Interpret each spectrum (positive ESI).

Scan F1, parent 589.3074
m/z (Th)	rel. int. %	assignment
70.0654	100	C4H8N+
72.0811	24	C4H10N+
86.0965	35	C5H12N+
98.0601	28	C5H8NO+
126.0549	12	C6H8NO2+
138.0551	20	C7H8NO2+
164.1068	49	C10H14NO+
194.1179	46	C11H16NO2+
212.1279	39	C11H18NO3+
217.1185	58	C9H17N2O4+
230.1385	82	C11H20NO4+
261.1595	62	C15H21N2O2+
289.1541	11	C16H21N2O3+
291.1699	56	C16H23N2O3+
309.1807	46	C16H25N2O4+
314.1718	51	C14H24N3O5+
505.2646	48
535.2771	29	C26H39N4O8+ (loss of 3 H2O)
C26H45N4O11+; most likely C26H44N4O11 as [M+H]+. No structure assigned. Confidence 0.99. Elutes at 1.9 min.

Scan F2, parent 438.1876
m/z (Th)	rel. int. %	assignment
70.0655	34	C4H8N+
72.0810	16	C4H10N+
84.0810	26	C5H10N+
86.0965	20	C5H12N+
116.0706	14	C5H10NO2+
122.0602	38	C7H8NO+
130.0649	18	C9H8N+
170.0812	12	C8H12NO3+
188.0705	27	C11H10NO2+
188.0909	15	C8H14NO4+
205.0969	19	C11H13N2O2+
210.0908	14	C14H12NO+
211.1087	23	C10H15N2O3+
227.2007	28
354.1456	100	C19H20N3O4+ (loss of CH8O4)
366.1448	15	C20H20N3O4+ (loss of H8O4)
378.8735	22
402.1658	17	C20H24N3O6+ (loss of 2 H2O)
C20H28N3O8+; most likely C20H27N3O8 as [M+H]+. No structure assigned. Class: Carboxylic acids and derivatives. Confidence 0.92. Elutes at 1.9 min.

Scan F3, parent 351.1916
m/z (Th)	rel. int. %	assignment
70.0654	6	C4H8N+
72.0811	7	C4H10N+
84.0809	4	C5H10N+
86.0965	16	C5H12N+
121.0649	49	C8H9O+
139.0867	40	C7H11N2O+
169.0973	19	C8H13N2O2+ (loss of C10H14O3)
185.1650	5	C10H21N2O+ (loss of C8H6O4)
213.1237	4	C10H17N2O3+ (loss of C8H10O2)
257.1278	4
259.1440	100	C15H19N2O2+ (loss of C3H8O3)
260.1470	8
287.1752	5	C17H23N2O2+ (loss of CH2O2 + H2O)
289.1543	41	C16H21N2O3+ (loss of C2H6O2)
315.1697	7	C18H23N2O3+ (loss of 2 H2O)
333.1807	38	C18H25N2O4+ (loss of H2O)
334.1834	4
351.1913	72	precursor
Ion formula probably C18H27N2O5+. Confidence 0.78. Elutes at 1.9 min.

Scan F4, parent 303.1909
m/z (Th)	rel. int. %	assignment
69.0702	5	C5H9+
76.0395	9	C2H6NO2+
86.0965	14	C5H12N+
98.0965	10	C6H12N+
144.1020	100	C7H14NO2+ (loss of C7H13NO3)
145.1055	3
157.1335	12	C8H17N2O+ (loss of C6H10O4)
185.1285	3
231.0841	3
303.1908	4	precursor
C14H27N2O5+; most likely C14H26N2O5 as [M+H]+. No structure assigned. Class: Carboxylic acids and derivatives. Confidence 0.92. Elutes at 1.9 min.

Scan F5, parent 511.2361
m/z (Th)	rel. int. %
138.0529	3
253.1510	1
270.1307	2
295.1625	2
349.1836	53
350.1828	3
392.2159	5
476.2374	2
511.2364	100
Unassigned. Elutes at 2.0 min.

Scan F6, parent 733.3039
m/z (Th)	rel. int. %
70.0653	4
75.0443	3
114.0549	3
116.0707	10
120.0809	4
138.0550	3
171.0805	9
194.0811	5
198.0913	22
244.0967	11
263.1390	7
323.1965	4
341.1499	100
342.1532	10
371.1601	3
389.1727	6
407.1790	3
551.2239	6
Unknown. Elutes at 2.1 min.

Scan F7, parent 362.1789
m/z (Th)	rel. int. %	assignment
70.0655	1	C4H8N+
72.0811	2	C4H10N+
84.0808	1	C5H10N+
86.0965	3	C5H12N+
87.0442	1	C4H7O2+
87.0997	1
118.0860	1	C5H12NO2+
121.0648	2	C8H9O+
128.1069	1	C7H14NO+
129.1020	1
217.1049	1	C8H18NaO5+ (loss of C6H11NO3)
241.0614	2
261.1303	3	C10H22NaO6+ (loss of C4H7NO2)
275.1100	5	C10H20NaO7+ (loss of C4H9NO)
313.1181	1
319.1360	7	C12H24NaO8+ (loss of C2H5N)
345.1456	1
362.1788	100	precursor
C14H29NNaO8+; most likely C14H29NO8 as [M+Na]+. No structure assigned. Another ion of the same compound would help confirm this. Confidence 0.93. Elutes at 2.1 min.

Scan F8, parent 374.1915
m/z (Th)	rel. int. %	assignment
70.0654	48	C4H8N+
72.0810	35	C4H10N+
84.0809	32	C5H10N+
86.0965	100	C5H12N+
87.0441	32	C4H7O2+
89.0597	31	C4H9O2+
99.0441	13	C5H7O2+
103.0390	50	C4H7O3+
116.0706	82	C5H10NO2+
118.0499	34	C4H8NO3+
128.1071	31	C7H14NO+
129.1021	16	C6H13N2O+
130.0862	10	C6H12NO2+
133.0859	21
231.1339	64	C10H19N2O4+ (loss of C6H9NO3)
245.1283	28	C14H17N2O2+ (loss of C2H11NO5)
321.1821	18
329.1857	29
C16H28N3O7+; most likely C16H27N3O7 as [M+H]+. No structure assigned. Confidence 0.95. Elutes at 2.1 min.

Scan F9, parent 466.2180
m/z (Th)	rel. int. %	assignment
72.0811	24	C4H10N+
121.0649	50	C8H9O+
122.0679	27
127.0866	30	C6H11N2O+
130.0652	37	C9H8N+
138.0913	24	C8H12NO+
144.0807	74	C10H10N+
156.0808	37	C11H10N+
170.0603	30	C11H8NO+
210.0915	100	C14H12NO+
240.1018	95	C15H14NO2+
258.1122	92	C15H16NO3+
276.1224	38	C15H18NO4+ (loss of C7H14N2O4)
287.1384	60	C16H19N2O3+ (loss of C6H13NO5)
365.1490	26	C21H21N2O4+ (loss of CH11NO4)
382.1765	34	C21H24N3O4+ (loss of CH8O4)
412.1862	34	C22H26N3O5+ (loss of 3 H2O)
430.1983	39	C22H28N3O6+ (loss of 2 H2O)
C22H32N3O8+; most likely C22H31N3O8 as [M+H]+. No structure assigned. Class: Carboxylic acids and derivatives. Confidence 0.95. Elutes at 2.2 min.

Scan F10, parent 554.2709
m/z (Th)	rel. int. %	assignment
86.0965	18	C5H12N+
116.0706	45	C5H10NO2+
136.0757	25	C8H10NO+
164.1069	15	C10H14NO+
212.1281	51	C11H18NO3+
214.0862	16	C13H12NO2+
230.1385	21	C11H20NO4+
249.1595	18	C14H21N2O2+
280.1174	78	C14H18NO5+
298.1277	18	C14H20NO6+
327.1699	100	C19H23N2O3+
355.1652	57
357.1809	21	C20H25N2O4+ (loss of C6H15NO6)
375.1916	60	C20H27N2O5+ (loss of C6H13NO5)
385.1758	21
393.2053	28	C25H29O4+ (loss of CH11N3O6)
403.1864	20	C21H27N2O6+ (loss of C5H13NO4)
470.2285	22	C25H32N3O6+ (loss of CH8O4)
C26H40N3O10+; most likely C26H39N3O10 as [M+H]+. No structure assigned. Confidence 0.93. Elutes at 2.3 min.
Chance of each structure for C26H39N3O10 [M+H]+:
  CC(C)CC(NC(=O)C(Cc1ccc(O)cc1)NCC(=O)C(O)C(O)C(O)CO)C(=O)N1CCCC1C(=O)O (in silico) 0.07
  CCC(C)C(NC(=O)C(Cc1ccc(O)cc1)NCC(=O)C(O)C(O)C(O)CO)C(=O)N1CCCC1C(=O)O (in silico) 0.05
  not listed 0.88

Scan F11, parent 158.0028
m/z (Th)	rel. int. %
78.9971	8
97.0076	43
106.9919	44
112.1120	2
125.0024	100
Not annotated. Elutes at 2.3 min.

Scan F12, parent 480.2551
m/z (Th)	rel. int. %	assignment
72.0810	69	C4H10N+
86.0965	45	C5H12N+
114.0913	100	C6H12NO+
128.1069	15	C7H14NO+
181.1698	6	C11H21N2+
185.1648	31	C10H21N2O+
199.1804	7	C11H23N2O+
209.1648	7	C12H21N2O+
212.1280	12	C11H18NO3+
213.1597	22	C11H21N2O2+
216.1230	13	C10H18NO4+
219.1339	11	C9H19N2O4+
227.1754	80	C12H23N2O2+
237.1597	7	C13H21N2O2+
255.1701	43	C13H23N2O3+
263.1751	7	C15H23N2O2+
311.1957	13	C16H27N2O4+ (loss of C4H11NO6)
360.2131	16	C16H30N3O6+ (loss of C4H8O4)
C20H38N3O10+; most likely C20H37N3O10 as [M+H]+. No structure assigned. Confidence 0.93. Elutes at 2.3 min.

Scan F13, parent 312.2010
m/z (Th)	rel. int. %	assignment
59.0496	11	C3H7O+
70.0655	13
86.0966	7
87.0442	100	C4H7O2+
89.0598	91	C4H9O2+
103.0754	14	C5H11O2+
110.0714	8
116.0707	22
131.0703	33	C6H11O3+ (loss of C7H19NO4)
133.0860	62
175.0967	27
177.1122	10	C8H17O4+ (loss of C5H13NO3)
207.1235	6	C9H19O5+ (loss of C4H11NO2)
209.1385	8	C9H21O5+ (loss of C4H9NO2)
219.1228	6	C10H19O5+ (loss of C3H11NO2)
267.1803	6	C12H27O6+ (loss of CH3NO)
295.1748	8	C13H27O7+ (loss of NH3)
312.2005	37	precursor
Composition C13H30NO7+; not identified further. Confidence 1.00. Elutes at 2.5 min.

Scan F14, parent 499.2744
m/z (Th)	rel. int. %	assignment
69.0338	18	C4H5O+
73.0287	6	C3H5O2+
83.0493	12	C5H7O+
87.0441	45	C4H7O2+
89.0598	100	C4H9O2+
99.0441	40	C5H7O2+
111.0441	25	C6H7O2+
125.0598	11	C7H9O2+
131.0703	8	C6H11O3+
133.0859	46
151.0964	5	C6H15O4+
155.0703	19	C8H11O3+
173.0808	7	C8H13O4+
177.1122	7	C8H17O4+
195.1227	4	C8H19O5+
227.1043	7
249.1171	58
250.1193	4
Composition C22H43O12+; not identified further. Confidence 0.99. Elutes at 2.7 min.

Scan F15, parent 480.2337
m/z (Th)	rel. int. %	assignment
81.0336	10	C5H5O+
86.0965	32	C5H12N+
130.0651	17	C9H8N+
164.1071	52	C10H14NO+
188.0706	42	C11H10NO2+
194.1175	13	C11H16NO2+
196.1332	22	C11H18NO2+
205.0973	22	C11H13N2O2+
210.0914	16	C14H12NO+
212.1281	15	C11H18NO3+
230.1387	42	C11H20NO4+
283.1073	23
318.1809	16	C17H24N3O3+ (loss of C6H10O5)
396.1920	100	C22H26N3O4+ (loss of CH8O4)
397.1951	10
408.1920	12	C23H26N3O4+ (loss of H8O4)
426.2025	18	C23H28N3O5+ (loss of 3 H2O)
444.2130	31	C23H30N3O6+ (loss of 2 H2O)
C23H34N3O8+; most likely C23H33N3O8 as [M+H]+. No structure assigned. Class: Carboxylic acids and derivatives. Confidence 0.93. Elutes at 2.8 min.
Chance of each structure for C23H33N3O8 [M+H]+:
  CC(C)CC(NCC(=O)C(O)C(O)C(O)CO)C(=O)NC(Cc1c[nH]c2ccccc12)C(=O)O (in silico) 0.12
  not listed 0.88

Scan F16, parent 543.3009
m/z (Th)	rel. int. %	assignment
69.0338	16	C4H5O+
73.0287	6	C3H5O2+
83.0493	11	C5H7O+
87.0442	42	C4H7O2+
89.0598	100	C4H9O2+
95.0492	4	C6H7O+
99.0441	35	C5H7O2+
111.0441	19	C6H7O2+
125.0598	8	C7H9O2+
129.0546	5	C6H9O3+
131.0703	5	C6H11O3+
133.0859	47
137.0597	4	C8H9O2+
155.0703	18	C8H11O3+
173.0808	5	C8H13O4+
177.1123	7	C8H17O4+
195.1227	3
271.1301	9
Composition C24H47O13+; not identified further. Confidence 0.97. Elutes at 2.8 min.

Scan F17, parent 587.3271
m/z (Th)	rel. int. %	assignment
69.0339	14	C4H5O+
73.0287	6	C3H5O2+
83.0493	9	C5H7O+
87.0442	36	C4H7O2+
89.0598	100	C4H9O2+
99.0441	31	C5H7O2+
111.0441	18	C6H7O2+
125.0598	9	C7H9O2+
129.0547	4
131.0703	6	C6H11O3+
133.0860	49
155.0703	17	C8H11O3+
173.0810	6	C8H13O4+
177.1122	8	C8H17O4+
271.1300	5
293.1429	47
294.1456	6
313.1405	6
Composition C26H51O14+; not identified further. Confidence 0.97. Elutes at 2.9 min.

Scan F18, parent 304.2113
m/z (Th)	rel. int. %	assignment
60.0813	11	C3H10N+
70.0655	3
85.0286	100	C4H5O2+
86.0965	4
97.1012	4
103.0390	6	C4H7O3+
125.0962	8	C8H13O+ (loss of C7H17NO4)
143.1069	2
144.1021	4	C7H14NO2+ (loss of C8H16O3)
145.0497	11	C6H9O4+ (loss of C9H21NO)
227.1281	4	C12H19O4+ (loss of C3H11NO)
245.1383	5	C12H21O5+ (loss of C3H9N)
304.2114	59	precursor
[M+H]+ of CAR 8:0;O, C15H29NO5 (rule-based lipid annotation). Elutes at 3.0 min.

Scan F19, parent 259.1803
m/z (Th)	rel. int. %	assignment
70.0655	2	C4H8N+ (loss of C12H15NO)
72.0811	2	C4H10N+ (loss of C12H13NO)
84.0809	4	C5H10N+ (loss of C11H13NO)
86.0601	7	C4H8NO+ (loss of C12H15N)
86.0965	8	C5H12N+ (loss of C11H11NO)
93.0699	3	C7H9+ (loss of C9H14N2O)
104.0705	1
105.0698	1
120.0809	1
121.0648	34	C8H9O+ (loss of C8H14N2)
129.1023	2	C6H13N2O+ (loss of C10H10)
130.0651	2	C9H8N+ (loss of C7H15NO)
139.1230	38	C8H15N2+ (loss of C8H8O)
212.1281	1
234.9519	2
235.9513	7
236.9485	5
259.1804	100	precursor
Composition C16H23N2O+; not identified further. Confidence 0.98. Elutes at 3.0 min.

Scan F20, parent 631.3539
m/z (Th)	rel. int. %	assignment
69.0338	14	C4H5O+
73.0287	4	C3H5O2+
73.0651	3
83.0493	8	C5H7O+
87.0442	35	C4H7O2+
89.0598	100	C4H9O2+
99.0441	30	C5H7O2+
111.0441	16	C6H7O2+
125.0597	7	C7H9O2+
129.0547	4
131.0703	5	C6H11O3+
133.0860	50
155.0704	15	C8H11O3+
173.0809	6	C8H13O4+
177.1122	8	C8H17O4+
315.1559	30
315.6582	12
335.1537	5
Composition C28H55O15+; not identified further. Confidence 0.93. Elutes at 3.0 min.

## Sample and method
Species: Homo sapiens
MS platform: Q Exactive
Study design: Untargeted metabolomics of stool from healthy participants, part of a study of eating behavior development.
Extract: ethanol-water (9:1)
Material: stool
Method: C18 RP-UHPLC, Q Exactive, positive mode
Clinical group: healthy
Title: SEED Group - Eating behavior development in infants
Keywords: Metabolomics
